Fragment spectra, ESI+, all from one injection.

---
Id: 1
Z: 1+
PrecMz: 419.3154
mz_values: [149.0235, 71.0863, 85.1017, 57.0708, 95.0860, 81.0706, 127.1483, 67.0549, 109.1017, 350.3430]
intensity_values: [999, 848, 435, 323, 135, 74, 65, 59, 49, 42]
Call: Composition C26H43O4+; not identified further. Likely class: Benzene and substituted derivatives. Retention 7.7 min.
Annotated peaks: 149.0235 = C8H5O3+ | 127.1483 = C9H19+ | 109.1017 = C8H13+ | 95.0860 = C7H11+ | 85.1017 = C6H13+ | 81.0706 = C6H9+ | 71.0863 = C5H11+ | 67.0549 = C5H7+ | 57.0708 = C4H9+

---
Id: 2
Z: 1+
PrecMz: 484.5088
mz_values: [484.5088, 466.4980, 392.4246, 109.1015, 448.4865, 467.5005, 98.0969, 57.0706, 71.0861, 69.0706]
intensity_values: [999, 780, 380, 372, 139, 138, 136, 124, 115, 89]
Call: Likely formula C31H65NO2 ([M+H]+, ion C31H66NO2+). Retention 8.6 min.
Annotated peaks: 484.5088 = C31H66NO2+ precursor | 466.4980 = C31H64NO+ (H2O lost) | 109.1015 = C8H13+ | 98.0969 = C6H12N+ | 71.0861 = C5H11+ | 69.0706 = C5H9+ | 57.0706 = C4H9+

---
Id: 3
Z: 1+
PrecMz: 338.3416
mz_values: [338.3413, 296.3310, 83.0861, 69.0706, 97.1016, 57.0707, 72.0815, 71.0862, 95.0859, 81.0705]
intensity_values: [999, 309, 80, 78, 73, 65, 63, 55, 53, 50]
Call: Composition C22H44NO+; not identified further. Retention 9.2 min.
Annotated peaks: 338.3413 = C22H44NO+ precursor | 296.3310 = C20H42N+ (C2H2O lost) | 97.1016 = C7H13+ | 95.0859 = C7H11+ | 83.0861 = C6H11+ | 81.0705 = C6H9+ | 72.0815 = C4H10N+ | 71.0862 = C5H11+ | 69.0706 = C5H9+ | 57.0707 = C4H9+

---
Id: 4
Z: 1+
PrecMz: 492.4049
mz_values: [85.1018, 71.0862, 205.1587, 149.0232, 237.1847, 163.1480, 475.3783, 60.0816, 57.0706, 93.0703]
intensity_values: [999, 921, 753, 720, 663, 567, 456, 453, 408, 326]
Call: Composition C30H54NO4+; not identified further. Retention 9.1 min.
Annotated peaks: 475.3783 = C30H51O4+ (NH3 lost) | 237.1847 = C15H25O2+ | 205.1587 = C14H21O+ | 163.1480 = C12H19+ | 149.0232 = C8H5O3+ | 93.0703 = C7H9+ | 85.1018 = C6H13+ | 71.0862 = C5H11+ | 57.0706 = C4H9+

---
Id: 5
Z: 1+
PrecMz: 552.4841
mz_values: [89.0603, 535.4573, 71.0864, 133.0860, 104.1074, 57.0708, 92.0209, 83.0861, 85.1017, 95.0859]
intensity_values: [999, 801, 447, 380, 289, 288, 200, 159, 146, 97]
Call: Composition C30H66NO7+; not identified further. Likely class: Organooxygen compounds. Retention 8.3 min.
Annotated peaks: 535.4573 = C30H63O7+ (NH3 lost) | 95.0859 = C7H11+ | 85.1017 = C6H13+ | 83.0861 = C6H11+ | 71.0864 = C5H11+ | 57.0708 = C4H9+

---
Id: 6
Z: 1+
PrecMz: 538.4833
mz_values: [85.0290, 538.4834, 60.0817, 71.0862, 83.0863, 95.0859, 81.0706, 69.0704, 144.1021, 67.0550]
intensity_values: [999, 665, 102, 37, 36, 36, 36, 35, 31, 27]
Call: Composition C33H64NO4+; not identified further. Likely class: Fatty Acyls. Retention 10.1 min.
Annotated peaks: 538.4834 = C33H64NO4+ precursor | 85.0290 = C4H5O2+ | 60.0817 = C3H10N+

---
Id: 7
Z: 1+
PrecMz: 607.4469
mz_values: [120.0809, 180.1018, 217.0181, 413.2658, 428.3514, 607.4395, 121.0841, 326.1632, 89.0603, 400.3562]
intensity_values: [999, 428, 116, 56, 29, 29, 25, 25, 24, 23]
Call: Likely formula C38H58N2O4 ([M+H]+, ion C38H59N2O4+). Likely class: Carboxylic acids and derivatives. Retention 10.3 min.
Ranked candidates for C38H58N2O4 [M+H]+: 8% CCCCCCCCCCCCCCCCCCC(=O)NC(Cc1ccccc1)C(=O)NC(Cc1ccccc1)C(=O)OC (in silico) | 4% CCCCCCCCCCCCCCCCCCCC(=O)NC(Cc1ccccc1)C(=O)NC(Cc1ccccc1)C(=O)O (in silico) | 3% CCCCCC=CCC=CCC=CCC=CCCCCCC(=O)NC(CC(C)C)C(=O)NC(Cc1ccccc1)C(=O)OC (in silico) | 85% other
Annotated peaks: 180.1018 = C10H14NO2+ | 120.0809 = C8H10N+

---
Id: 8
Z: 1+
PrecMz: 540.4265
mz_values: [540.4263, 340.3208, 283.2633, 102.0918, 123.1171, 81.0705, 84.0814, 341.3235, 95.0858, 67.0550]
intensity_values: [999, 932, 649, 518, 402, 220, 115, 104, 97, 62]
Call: Likely formula C31H57NO6 ([M+H]+, ion C31H58NO6+). Likely class: Fatty Acyls. Retention 8.9 min.
Ranked candidates for C31H57NO6 [M+H]+: 23% CCCCCCCCCCCCCCCC(=O)OCCN1C(C)(C)CC(OC(=O)CCC(=O)O)CC1(C)C (in silico) | 77% other
Annotated peaks: 540.4263 = C31H58NO6+ precursor | 340.3208 = C21H42NO2+ | 283.2633 = C18H35O2+ | 123.1171 = C9H15+ | 102.0918 = C5H12NO+ | 95.0858 = C7H11+ | 84.0814 = C5H10N+ | 81.0705 = C6H9+ | 67.0550 = C5H7+

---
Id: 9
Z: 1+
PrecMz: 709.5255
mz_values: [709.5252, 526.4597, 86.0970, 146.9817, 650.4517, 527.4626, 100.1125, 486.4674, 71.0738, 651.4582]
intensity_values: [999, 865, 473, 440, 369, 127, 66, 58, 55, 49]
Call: Likely formula C38H75N2O6P ([M+Na]+, ion C38H75N2NaO6P+). Likely class: Sphingolipids. Retention 10.0 min.
Annotated peaks: 709.5252 = C38H75N2NaO6P+ precursor | 650.4517 = C35H66NNaO6P+ (C3H9N lost) | 526.4597 = C33H61NNaO2+ | 146.9817 = C2H5NaO4P+ | 100.1125 = C6H14N+ | 86.0970 = C5H12N+

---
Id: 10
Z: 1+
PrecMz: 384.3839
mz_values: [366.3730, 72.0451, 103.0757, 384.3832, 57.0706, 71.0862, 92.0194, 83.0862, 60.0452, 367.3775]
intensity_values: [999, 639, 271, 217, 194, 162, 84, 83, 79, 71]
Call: Likely formula C24H49NO2 ([M+H]+, ion C24H50NO2+). Retention 9.6 min.
Annotated peaks: 384.3832 = C24H50NO2+ precursor | 366.3730 = C24H48NO+ (H2O lost) | 103.0757 = C5H11O2+ | 83.0862 = C6H11+ | 72.0451 = C3H6NO+ | 71.0862 = C5H11+ | 60.0452 = C2H6NO+ | 57.0706 = C4H9+

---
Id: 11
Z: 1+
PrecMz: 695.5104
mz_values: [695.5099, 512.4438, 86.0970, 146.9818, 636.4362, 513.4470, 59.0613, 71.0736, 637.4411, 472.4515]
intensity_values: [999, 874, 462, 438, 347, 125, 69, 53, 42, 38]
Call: Likely formula C37H73N2O6P ([M+Na]+, ion C37H73N2NaO6P+). Retention 8.9 min.
Annotated peaks: 695.5099 = C37H73N2NaO6P+ precursor | 636.4362 = C34H64NNaO6P+ (C3H9N lost) | 512.4438 = C32H59NNaO2+ | 146.9818 = C2H5NaO4P+ | 86.0970 = C5H12N+ | 59.0613 = C2H7N2+

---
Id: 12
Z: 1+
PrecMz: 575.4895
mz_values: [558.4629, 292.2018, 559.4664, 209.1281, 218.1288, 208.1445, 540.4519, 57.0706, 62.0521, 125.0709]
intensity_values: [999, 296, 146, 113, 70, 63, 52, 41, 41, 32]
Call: Composition C34H63N4O3+; not identified further. Retention 8.6 min.
Annotated peaks: 558.4629 = C34H60N3O3+ (NH3 lost) | 292.2018 = C16H26N3O2+ | 218.1288 = C12H16N3O+ | 209.1281 = C11H17N2O2+ | 208.1445 = C11H18N3O+ | 57.0706 = C4H9+

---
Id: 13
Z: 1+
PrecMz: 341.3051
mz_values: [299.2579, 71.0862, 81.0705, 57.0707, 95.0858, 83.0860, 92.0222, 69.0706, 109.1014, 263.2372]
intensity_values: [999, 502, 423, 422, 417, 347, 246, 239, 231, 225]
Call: Likely formula C21H40O3 ([M+H]+, ion C21H41O3+). Retention 8.4 min.
Annotated peaks: 299.2579 = C18H35O3+ (C3H6 lost) | 263.2372 = C18H31O+ (C3H10O2 lost) | 109.1014 = C8H13+ | 95.0858 = C7H11+ | 83.0860 = C6H11+ | 81.0705 = C6H9+ | 71.0862 = C5H11+ | 69.0706 = C5H9+ | 57.0707 = C4H9+

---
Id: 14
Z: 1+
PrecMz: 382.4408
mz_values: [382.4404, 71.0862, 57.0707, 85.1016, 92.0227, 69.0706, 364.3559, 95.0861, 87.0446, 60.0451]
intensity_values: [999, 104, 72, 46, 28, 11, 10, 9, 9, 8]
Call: Composition C26H56N+; not identified further. Retention 9.1 min.
Annotated peaks: 382.4404 = C26H56N+ precursor | 85.1016 = C6H13+ | 71.0862 = C5H11+ | 69.0706 = C5H9+ | 57.0707 = C4H9+

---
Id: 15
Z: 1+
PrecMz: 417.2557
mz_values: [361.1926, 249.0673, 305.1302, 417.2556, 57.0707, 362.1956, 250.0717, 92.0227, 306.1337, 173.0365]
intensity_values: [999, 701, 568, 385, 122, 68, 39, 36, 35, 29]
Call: Likely formula C25H37O3P ([M+H]+, ion C25H38O3P+). Likely class: Benzene and substituted derivatives. Retention 7.5 min.
Ranked candidates for C25H37O3P [M+H]+: 8% CC(C)(C)c1ccc(OP(C)(=O)Oc2ccc(C(C)(C)C)cc2C(C)(C)C)cc1 (in silico) | 5% Cc1ccc(OP(O)Oc2ccc(C(C)(C)C)cc2C(C)(C)C)c(C(C)(C)C)c1 | 4% Cc1cc(C(C)(C)C)ccc1OP(O)Oc1ccc(C(C)(C)C)cc1C(C)(C)C | 83% other
Annotated peaks: 417.2556 = C25H38O3P+ precursor | 361.1926 = C21H30O3P+ (C4H8 lost) | 305.1302 = C17H22O3P+ | 249.0673 = C13H14O3P+ | 57.0707 = C4H9+

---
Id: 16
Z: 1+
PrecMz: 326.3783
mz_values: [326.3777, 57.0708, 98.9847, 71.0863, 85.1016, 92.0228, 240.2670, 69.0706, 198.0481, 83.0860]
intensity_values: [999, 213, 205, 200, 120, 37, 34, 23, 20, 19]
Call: Composition C22H48N+; not identified further. Likely class: Organonitrogen compounds. Retention 7.6 min.
Annotated peaks: 326.3777 = C22H48N+ precursor | 85.1016 = C6H13+ | 83.0860 = C6H11+ | 71.0863 = C5H11+ | 69.0706 = C5H9+ | 57.0708 = C4H9+

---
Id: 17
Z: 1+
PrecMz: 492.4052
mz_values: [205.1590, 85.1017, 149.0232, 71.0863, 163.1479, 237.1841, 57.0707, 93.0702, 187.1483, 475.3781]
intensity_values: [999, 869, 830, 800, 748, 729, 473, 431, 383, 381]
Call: Composition C30H54NO4+; not identified further. Retention 8.6 min.
Annotated peaks: 475.3781 = C30H51O4+ (NH3 lost) | 205.1590 = C14H21O+ | 187.1483 = C14H19+ | 163.1479 = C12H19+ | 149.0232 = C8H5O3+ | 93.0702 = C7H9+ | 85.1017 = C6H13+ | 71.0863 = C5H11+ | 57.0707 = C4H9+

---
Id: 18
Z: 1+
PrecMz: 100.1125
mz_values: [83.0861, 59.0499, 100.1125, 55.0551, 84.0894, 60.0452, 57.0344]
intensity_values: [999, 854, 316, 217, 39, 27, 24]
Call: Composition C6H14N+; not identified further. Retention 8.6 min.
Annotated peaks: 100.1125 = C6H14N+ precursor | 83.0861 = C6H11+ (NH3 lost) | 55.0551 = C4H7+ (C2H7N lost)

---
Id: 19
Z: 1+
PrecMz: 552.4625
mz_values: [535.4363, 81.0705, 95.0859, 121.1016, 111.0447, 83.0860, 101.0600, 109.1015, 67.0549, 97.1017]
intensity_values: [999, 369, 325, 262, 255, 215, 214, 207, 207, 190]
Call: Best ion formula, uncertain: C33H62NO5+. Retention 8.7 min.
Annotated peaks: 535.4363 = C33H59O5+ (NH3 lost) | 121.1016 = C9H13+ | 111.0447 = C6H7O2+ | 109.1015 = C8H13+ | 101.0600 = C5H9O2+ | 97.1017 = C7H13+ | 95.0859 = C7H11+ | 83.0860 = C6H11+ | 81.0705 = C6H9+ | 67.0549 = C5H7+

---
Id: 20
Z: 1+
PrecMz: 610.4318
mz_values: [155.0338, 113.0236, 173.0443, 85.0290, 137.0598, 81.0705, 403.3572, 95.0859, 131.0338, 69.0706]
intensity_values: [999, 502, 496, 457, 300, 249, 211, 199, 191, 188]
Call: Likely formula C34H56O8 ([M+NH4]+, ion C34H60NO8+). Retention 8.7 min.
Annotated peaks: 403.3572 = C27H47O2+ | 173.0443 = C7H9O5+ | 155.0338 = C7H7O4+ | 137.0598 = C8H9O2+ | 131.0338 = C5H7O4+ | 113.0236 = C5H5O3+ | 95.0859 = C7H11+ | 85.0290 = C4H5O2+ | 81.0705 = C6H9+ | 69.0706 = C5H9+

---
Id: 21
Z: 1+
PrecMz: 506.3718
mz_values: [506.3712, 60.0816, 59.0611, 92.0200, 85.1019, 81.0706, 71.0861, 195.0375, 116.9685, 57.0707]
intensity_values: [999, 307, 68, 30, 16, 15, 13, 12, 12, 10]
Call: Likely formula C30H49N3O2 ([M+Na]+, ion C30H49N3NaO2+). Likely class: Azoles. Another ion of the same compound would help confirm this. Retention 7.6 min.
Annotated peaks: 506.3712 = C30H49N3NaO2+ precursor | 85.1019 = C6H13+ | 81.0706 = C6H9+ | 71.0861 = C5H11+ | 60.0816 = C3H10N+ | 59.0611 = C2H7N2+

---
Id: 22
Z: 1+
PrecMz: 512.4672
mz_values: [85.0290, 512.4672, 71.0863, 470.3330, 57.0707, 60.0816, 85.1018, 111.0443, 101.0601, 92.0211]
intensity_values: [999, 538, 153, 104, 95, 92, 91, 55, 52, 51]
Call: Lipid: CAR 24:0 (C31H61NO4, [M+H]+). Retention 10.3 min.
Annotated peaks: 512.4672 = C31H62NO4+ precursor | 111.0443 = C6H7O2+ | 101.0601 = C5H9O2+ | 85.1018 = C6H13+ | 85.0290 = C4H5O2+ | 71.0863 = C5H11+ | 60.0816 = C3H10N+ | 57.0707 = C4H9+

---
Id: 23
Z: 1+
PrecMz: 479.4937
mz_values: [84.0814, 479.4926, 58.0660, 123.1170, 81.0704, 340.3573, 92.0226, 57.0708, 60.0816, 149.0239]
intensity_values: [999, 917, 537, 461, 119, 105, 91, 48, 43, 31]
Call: Likely formula C31H62N2O ([M+H]+, ion C31H63N2O+). Retention 9.0 min.
Ranked candidates for C31H62N2O [M+H]+: 19% CCCCCCCCCCCCCCCCCCCCCC(=O)NC1CC(C)(C)NC(C)(C)C1 (in silico) | 81% other
Annotated peaks: 479.4926 = C31H63N2O+ precursor | 340.3573 = C22H46NO+ | 123.1170 = C9H15+ | 84.0814 = C5H10N+ | 81.0704 = C6H9+ | 60.0816 = C3H10N+ | 58.0660 = C3H8N+ | 57.0708 = C4H9+

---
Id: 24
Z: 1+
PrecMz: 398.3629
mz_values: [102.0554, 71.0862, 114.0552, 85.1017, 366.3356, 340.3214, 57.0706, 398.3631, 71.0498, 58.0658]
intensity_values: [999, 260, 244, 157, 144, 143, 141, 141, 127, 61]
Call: Likely formula C24H47NO3 ([M+H]+, ion C24H48NO3+). Likely class: Carboxylic acids and derivatives. Retention 9.7 min.
Annotated peaks: 398.3631 = C24H48NO3+ precursor | 340.3214 = C21H42NO2+ (C3H6O lost) | 114.0552 = C5H8NO2+ | 102.0554 = C4H8NO2+ | 85.1017 = C6H13+ | 71.0862 = C5H11+ | 71.0498 = C4H7O+ | 58.0658 = C3H8N+ | 57.0706 = C4H9+

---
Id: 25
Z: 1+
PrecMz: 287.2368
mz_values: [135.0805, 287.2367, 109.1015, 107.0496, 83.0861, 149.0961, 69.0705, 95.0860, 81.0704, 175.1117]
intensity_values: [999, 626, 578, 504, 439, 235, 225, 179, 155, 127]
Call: Composition C20H31O+; not identified further. Retention 8.2 min.
Annotated peaks: 287.2367 = C20H31O+ precursor | 175.1117 = C12H15O+ | 149.0961 = C10H13O+ | 135.0805 = C9H11O+ | 109.1015 = C8H13+ | 107.0496 = C7H7O+ | 95.0860 = C7H11+ | 83.0861 = C6H11+ | 81.0704 = C6H9+ | 69.0705 = C5H9+

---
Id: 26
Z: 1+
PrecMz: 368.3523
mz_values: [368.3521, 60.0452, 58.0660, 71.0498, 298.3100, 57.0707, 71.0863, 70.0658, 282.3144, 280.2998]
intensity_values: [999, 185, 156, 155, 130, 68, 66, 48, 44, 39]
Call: Composition C23H46NO2+; not identified further. Retention 9.3 min.
Annotated peaks: 368.3521 = C23H46NO2+ precursor | 280.2998 = C19H38N+ (C4H8O2 lost) | 71.0863 = C5H11+ | 71.0498 = C4H7O+ | 70.0658 = C4H8N+ | 60.0452 = C2H6NO+ | 58.0660 = C3H8N+ | 57.0707 = C4H9+

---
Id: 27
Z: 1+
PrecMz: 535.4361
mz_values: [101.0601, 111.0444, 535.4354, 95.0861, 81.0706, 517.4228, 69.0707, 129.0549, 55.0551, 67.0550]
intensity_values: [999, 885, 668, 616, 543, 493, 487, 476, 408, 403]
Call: Level 4: C33H59O5+. Retention 8.8 min.
Annotated peaks: 535.4354 = C33H59O5+ precursor | 129.0549 = C6H9O3+ | 111.0444 = C6H7O2+ | 101.0601 = C5H9O2+ | 95.0861 = C7H11+ | 81.0706 = C6H9+ | 69.0707 = C5H9+ | 67.0550 = C5H7+ | 55.0551 = C4H7+

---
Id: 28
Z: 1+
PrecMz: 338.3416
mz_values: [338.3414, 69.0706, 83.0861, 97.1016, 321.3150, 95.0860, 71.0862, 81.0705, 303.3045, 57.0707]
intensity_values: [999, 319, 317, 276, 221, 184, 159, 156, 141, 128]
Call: Composition C22H44NO+; not identified further. Possibly formed in the source. Retention 8.5 min.
Annotated peaks: 338.3414 = C22H44NO+ precursor | 321.3150 = C22H41O+ (NH3 lost) | 303.3045 = C22H39+ (H2O + NH3 lost) | 97.1016 = C7H13+ | 95.0860 = C7H11+ | 83.0861 = C6H11+ | 81.0705 = C6H9+ | 71.0862 = C5H11+ | 69.0706 = C5H9+ | 57.0707 = C4H9+

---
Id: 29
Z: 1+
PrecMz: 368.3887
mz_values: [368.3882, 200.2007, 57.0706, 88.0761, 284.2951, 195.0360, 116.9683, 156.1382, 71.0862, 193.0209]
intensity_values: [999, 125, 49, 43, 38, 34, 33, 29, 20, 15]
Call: Likely formula C24H49NO ([M+H]+, ion C24H50NO+). Retention 9.9 min.
Ranked candidates for C24H49NO [M+H]+: 30% N-dodecyldodecanamide, CCCCCCCCCCCCNC(=O)CCCCCCCCCCC | 14% N-octylhexadecanamide, CCCCCCCCCCCCCCCC(=O)NCCCCCCCC | 56% other
Annotated peaks: 368.3882 = C24H50NO+ precursor | 284.2951 = C18H38NO+ (C6H12 lost) | 200.2007 = C12H26NO+ | 156.1382 = C9H18NO+ | 88.0761 = C4H10NO+ | 71.0862 = C5H11+ | 57.0706 = C4H9+

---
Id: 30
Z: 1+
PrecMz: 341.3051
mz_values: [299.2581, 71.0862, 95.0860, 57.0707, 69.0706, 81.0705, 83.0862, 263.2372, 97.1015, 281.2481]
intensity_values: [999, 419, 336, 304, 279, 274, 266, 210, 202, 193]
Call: Likely formula C21H40O3 ([M+H]+, ion C21H41O3+). Retention 8.9 min.
Annotated peaks: 299.2581 = C18H35O3+ (C3H6 lost) | 281.2481 = C18H33O2+ (C3H8O lost) | 263.2372 = C18H31O+ (C3H10O2 lost) | 97.1015 = C7H13+ | 95.0860 = C7H11+ | 83.0862 = C6H11+ | 81.0705 = C6H9+ | 71.0862 = C5H11+ | 69.0706 = C5H9+ | 57.0707 = C4H9+

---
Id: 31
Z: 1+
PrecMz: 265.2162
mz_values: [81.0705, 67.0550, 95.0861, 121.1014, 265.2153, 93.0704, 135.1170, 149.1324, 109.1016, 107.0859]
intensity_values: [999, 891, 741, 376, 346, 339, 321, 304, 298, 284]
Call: Composition C17H29O2+; not identified further. Retention 8.8 min.
Annotated peaks: 265.2153 = C17H29O2+ precursor | 149.1324 = C11H17+ | 135.1170 = C10H15+ | 121.1014 = C9H13+ | 109.1016 = C8H13+ | 107.0859 = C8H11+ | 95.0861 = C7H11+ | 93.0704 = C7H9+ | 81.0705 = C6H9+ | 67.0550 = C5H7+

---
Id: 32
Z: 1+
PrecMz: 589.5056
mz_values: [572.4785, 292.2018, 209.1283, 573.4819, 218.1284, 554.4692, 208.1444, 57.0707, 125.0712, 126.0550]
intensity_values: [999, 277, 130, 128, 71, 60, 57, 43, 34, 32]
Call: Best ion formula, uncertain: C35H65N4O3+. Likely class: Benzene and substituted derivatives. Retention 9.7 min.
Annotated peaks: 572.4785 = C35H62N3O3+ (NH3 lost) | 554.4692 = C35H60N3O2+ (H2O + NH3 lost) | 292.2018 = C16H26N3O2+ | 209.1283 = C11H17N2O2+ | 208.1444 = C11H18N3O+ | 57.0707 = C4H9+

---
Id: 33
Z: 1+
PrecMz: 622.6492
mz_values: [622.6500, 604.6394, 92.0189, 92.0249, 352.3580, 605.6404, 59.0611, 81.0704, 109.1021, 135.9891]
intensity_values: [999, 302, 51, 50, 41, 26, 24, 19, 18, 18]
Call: Composition C41H84NO2+; not identified further. Likely class: Fatty Acyls. Retention 9.4 min.
Annotated peaks: 622.6500 = C41H84NO2+ precursor | 604.6394 = C41H82NO+ (H2O lost) | 352.3580 = C23H46NO+ | 109.1021 = C8H13+ | 81.0704 = C6H9+

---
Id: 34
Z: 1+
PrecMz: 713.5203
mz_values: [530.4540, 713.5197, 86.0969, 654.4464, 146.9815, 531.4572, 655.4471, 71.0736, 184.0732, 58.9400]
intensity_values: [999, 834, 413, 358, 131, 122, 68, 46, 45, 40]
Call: Likely formula C37H75N2O7P ([M+Na]+, ion C37H75N2NaO7P+). Likely class: Sphingolipids. Retention 10.0 min.
Annotated peaks: 713.5197 = C37H75N2NaO7P+ precursor | 530.4540 = C32H61NNaO3+ | 86.0969 = C5H12N+

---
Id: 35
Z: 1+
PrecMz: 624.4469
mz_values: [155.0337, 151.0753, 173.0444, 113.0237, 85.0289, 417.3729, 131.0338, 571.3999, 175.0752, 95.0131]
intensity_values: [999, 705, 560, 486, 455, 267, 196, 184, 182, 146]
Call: Likely formula C35H58O8 ([M+NH4]+, ion C35H62NO8+). Retention 9.5 min.
Annotated peaks: 571.3999 = C35H55O6+ (2 H2O + NH3 lost) | 417.3729 = C28H49O2+ | 175.0752 = C11H11O2+ | 173.0444 = C7H9O5+ | 155.0337 = C7H7O4+ | 151.0753 = C9H11O2+ | 131.0338 = C5H7O4+ | 113.0237 = C5H5O3+ | 95.0131 = C5H3O2+ | 85.0289 = C4H5O2+

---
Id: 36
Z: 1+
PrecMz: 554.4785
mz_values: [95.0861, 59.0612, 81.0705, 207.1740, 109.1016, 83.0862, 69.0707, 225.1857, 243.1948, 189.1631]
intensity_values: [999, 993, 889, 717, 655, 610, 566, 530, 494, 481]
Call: Likely formula C33H60O5 ([M+NH4]+, ion C33H64NO5+). Retention 10.0 min.
Annotated peaks: 225.1857 = C14H25O2+ | 207.1740 = C14H23O+ | 109.1016 = C8H13+ | 95.0861 = C7H11+ | 83.0862 = C6H11+ | 81.0705 = C6H9+ | 69.0707 = C5H9+

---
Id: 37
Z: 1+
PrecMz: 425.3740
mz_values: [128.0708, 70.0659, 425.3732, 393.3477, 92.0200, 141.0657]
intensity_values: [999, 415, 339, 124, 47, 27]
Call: Likely formula C25H48N2O3 ([M+H]+, ion C25H49N2O3+). Likely class: Carboxylic acids and derivatives. Retention 7.9 min.
Ranked candidates for C25H48N2O3 [M+H]+: 16% CCCCCCCCCCCCCCCCCCNC(=O)C1CCCN1C(=O)OC (in silico) | 84% other
Annotated peaks: 425.3732 = C25H49N2O3+ precursor | 393.3477 = C24H45N2O2+ (CH4O lost) | 128.0708 = C6H10NO2+ | 70.0659 = C4H8N+

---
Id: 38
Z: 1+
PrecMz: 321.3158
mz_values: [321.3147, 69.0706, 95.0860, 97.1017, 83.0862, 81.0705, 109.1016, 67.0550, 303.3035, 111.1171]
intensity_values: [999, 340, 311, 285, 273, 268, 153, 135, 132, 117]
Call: Composition C22H41O+; not identified further. Possibly formed in the source. Retention 8.6 min.
Annotated peaks: 321.3147 = C22H41O+ precursor | 111.1171 = C8H15+ | 109.1016 = C8H13+ | 97.1017 = C7H13+ | 95.0860 = C7H11+ | 83.0862 = C6H11+ | 81.0705 = C6H9+ | 69.0706 = C5H9+ | 67.0550 = C5H7+

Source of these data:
Organism or sample type: Homo sapiens
Acquired on: Q-Exactive MS
Study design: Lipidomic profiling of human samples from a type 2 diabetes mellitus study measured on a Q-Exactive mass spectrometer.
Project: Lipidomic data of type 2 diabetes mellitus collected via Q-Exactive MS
